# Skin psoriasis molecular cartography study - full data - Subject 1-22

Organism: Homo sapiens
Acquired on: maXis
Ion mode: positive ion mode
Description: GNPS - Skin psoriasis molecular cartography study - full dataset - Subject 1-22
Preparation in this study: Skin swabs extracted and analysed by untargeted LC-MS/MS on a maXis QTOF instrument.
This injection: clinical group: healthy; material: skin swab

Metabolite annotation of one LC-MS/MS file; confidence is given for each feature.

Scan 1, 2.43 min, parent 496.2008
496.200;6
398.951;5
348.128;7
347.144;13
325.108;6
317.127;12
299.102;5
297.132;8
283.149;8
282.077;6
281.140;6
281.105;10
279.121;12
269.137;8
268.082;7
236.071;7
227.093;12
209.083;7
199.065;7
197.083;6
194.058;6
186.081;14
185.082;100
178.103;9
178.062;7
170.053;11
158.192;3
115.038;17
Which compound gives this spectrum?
Composition C20H34NO13+; not identified further.
Peak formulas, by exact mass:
- 185.082: C12H11NO+•
- 194.058: C13H8NO+
- 227.093: C11H15O5+
- 236.071: C15H10NO2+
- 268.082: C12H14NO6+
- 269.137: C14H21O5+
- 281.140: C15H21O5+
- 297.132: C15H21O6+
- 317.127: C17H19NO5+•
- 348.128: C14H22NO9+
- 496.200: C20H34NO13+ precursor

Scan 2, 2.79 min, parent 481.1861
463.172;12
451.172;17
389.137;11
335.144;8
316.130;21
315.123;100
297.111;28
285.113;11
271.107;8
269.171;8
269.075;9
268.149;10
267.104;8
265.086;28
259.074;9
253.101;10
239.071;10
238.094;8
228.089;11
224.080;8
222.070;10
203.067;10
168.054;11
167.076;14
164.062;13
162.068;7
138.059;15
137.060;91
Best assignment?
Formula only (level 4): C21H21FN10O3, [M+H]+.
Peak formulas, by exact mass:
- 138.059: C7H7FN2+•
- 164.062: C8H7FN3+
- 168.054: C10H6N3+
- 203.067: C8H7N6O+
- 238.094: C9H12N5O3+
- 451.172: C20H20FN10O2+ (loss of CH2O)
- 463.172: C21H20FN10O2+ (loss of H2O)

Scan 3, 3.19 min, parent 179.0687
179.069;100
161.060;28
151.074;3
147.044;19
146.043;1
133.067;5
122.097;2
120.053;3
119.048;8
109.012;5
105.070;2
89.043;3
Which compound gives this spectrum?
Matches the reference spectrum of Coniferyl aldehyde. Formula C10H10O3, ion [M+H]+, structure COc1cc(C=CC=O)ccc1O.
Peak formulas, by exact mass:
- 105.070: C8H9+ (loss of C2H2O3)
- 119.048: C8H7O+ (loss of C2H4O2)
- 147.044: C9H7O2+ coumaroyl acylium
- 151.074: C9H11O2+ (loss of CO)
- 161.060: C10H9O2+ (loss of H2O)
- 179.069: C10H11O3+ precursor

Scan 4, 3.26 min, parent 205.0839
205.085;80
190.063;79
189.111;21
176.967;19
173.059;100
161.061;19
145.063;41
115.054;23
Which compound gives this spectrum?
Composition C12H13O3+; not identified further.
Peak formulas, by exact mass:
- 115.054: C9H7+ (loss of C3H6O3)
- 161.061: C10H9O2+ (loss of C2H4O)
- 173.059: C11H9O2+ (loss of CH4O)
- 190.063: C11H10O3+•
- 205.085: C12H13O3+ precursor

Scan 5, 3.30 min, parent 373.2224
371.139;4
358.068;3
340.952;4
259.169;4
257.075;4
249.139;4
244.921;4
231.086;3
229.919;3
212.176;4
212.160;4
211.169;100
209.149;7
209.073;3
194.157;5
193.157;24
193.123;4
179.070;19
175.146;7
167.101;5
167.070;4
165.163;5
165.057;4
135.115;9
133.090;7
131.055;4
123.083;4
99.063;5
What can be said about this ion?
Likely formula C19H32O7 ([M+H]+, ion C19H33O7+). Class: Fatty Acyls.
Peak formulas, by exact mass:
- 165.163: C12H21+
- 167.070: C9H11O3+
- 179.070: C10H11O3+
- 193.123: C12H17O2+
- 211.169: C13H23O2+

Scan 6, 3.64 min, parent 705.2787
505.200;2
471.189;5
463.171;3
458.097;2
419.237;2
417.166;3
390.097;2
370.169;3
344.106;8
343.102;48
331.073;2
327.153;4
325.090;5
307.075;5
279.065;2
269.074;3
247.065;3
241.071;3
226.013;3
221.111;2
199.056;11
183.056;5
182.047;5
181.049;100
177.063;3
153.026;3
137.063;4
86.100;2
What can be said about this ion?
Likely formula C35H44O15 ([M+H]+, ion C35H45O15+).
Chance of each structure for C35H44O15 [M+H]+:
- COc1cc(CC(CO)C(CO)Cc2ccc(OC3OC(COC(=O)c4cc(OC)c(O)c(OC)c4)C(O)C(O)C3O)c(OC)c2)ccc1O (in silico), p=16%
- none of these, p=84%
Peak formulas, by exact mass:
- 181.049: C9H9O4+
- 325.090: C15H17O8+
- 343.102: C15H19O9+
- 471.189: C22H31O11+

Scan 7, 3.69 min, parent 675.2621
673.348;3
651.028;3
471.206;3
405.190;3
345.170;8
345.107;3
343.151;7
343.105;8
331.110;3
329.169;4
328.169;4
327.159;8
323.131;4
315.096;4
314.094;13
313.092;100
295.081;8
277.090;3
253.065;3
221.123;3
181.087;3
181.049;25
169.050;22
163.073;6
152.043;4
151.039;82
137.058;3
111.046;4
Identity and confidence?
Likely formula C34H42O14 ([M+H]+, ion C34H43O14+).
Chance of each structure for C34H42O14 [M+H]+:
- COc1cc(CC(CO)C(CO)Cc2ccc(OC3OC(COC(=O)c4ccc(O)c(OC)c4)C(O)C(O)C3O)c(OC)c2)ccc1O, p=44%
- none of these, p=56%
Peak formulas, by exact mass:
- 151.039: C8H7O3+
- 169.050: C8H9O4+
- 181.049: C9H9O4+
- 295.081: C14H15O7+
- 313.092: C14H17O8+
- 327.159: C20H23O4+
- 343.151: C20H23O5+
- 345.170: C20H25O5+

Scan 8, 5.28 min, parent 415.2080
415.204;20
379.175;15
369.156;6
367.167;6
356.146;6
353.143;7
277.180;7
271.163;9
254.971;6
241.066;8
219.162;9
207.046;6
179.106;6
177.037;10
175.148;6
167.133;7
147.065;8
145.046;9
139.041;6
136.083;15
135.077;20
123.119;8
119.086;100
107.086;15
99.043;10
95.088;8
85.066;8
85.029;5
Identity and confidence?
Composition C22H32NaO6+; not identified further.
Peak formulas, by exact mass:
- 85.029: C4H5O2+
- 85.066: C5H9O+
- 99.043: C5H7O2+
- 107.086: C8H11+
- 119.086: C9H11+
- 135.077: C7H12NaO+
- 145.046: C4H10NaO4+
- 147.065: C6H11O4+
- 175.148: C13H19+
- 177.037: C4H10NaO6+
- 179.106: C11H15O2+
- 277.180: C17H25O3+
- 415.204: C22H32NaO6+ precursor
